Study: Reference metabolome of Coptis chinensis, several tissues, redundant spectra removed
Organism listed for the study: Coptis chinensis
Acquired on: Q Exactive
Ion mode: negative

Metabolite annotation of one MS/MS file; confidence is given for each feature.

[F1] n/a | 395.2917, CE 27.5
58.0298, 12 = C2H4NO-
70.0297, 16 = C3H4NO-
71.0250, 1 = C2H3N2O-
87.0563, 3 = C3H7N2O-
96.0092, 22 = C4H2NO2-
113.0359, 11 = C4H5N2O2-
114.0196, 31 = C4H4NO3-
131.0462, 20 = C4H7N2O3-
280.2645, 19 = C18H34NO- (C4H5NO3 lost)
306.2798, 5 = C20H36NO- (C2H3NO3 lost)
333.2908, 1
334.2761, 1 = C21H36NO2- (CH3NO2 lost)
377.2815, 30 = C22H37N2O3- (H2O lost)
395.2918, 100 = C22H39N2O4- precursor
Call: The ion is C22H39N2O4-.

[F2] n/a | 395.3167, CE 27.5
155.1443, 6 = C10H19O-
195.1753, 4 = C13H23O-
209.1908, 5 = C14H25O- (C10H18O3 lost)
223.1706, 2 = C14H23O2- (C10H20O2 lost)
239.2022, 6 = C15H27O2- (C9H16O2 lost)
279.2332, 6 = C18H31O2- (C6H12O2 lost)
321.3161, 1
349.3114, 51 = C23H41O2- (CH2O2 lost)
395.3170, 100 = C24H43O4- precursor
Call: The ion is C24H43O4-.

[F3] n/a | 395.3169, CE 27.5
81.0345, 100 = C5H5O-
267.2693, 7 = C18H35O- (C6H8O3 lost)
395.3166, 5 = C24H43O4- precursor
Call: The ion is C24H43O4-.
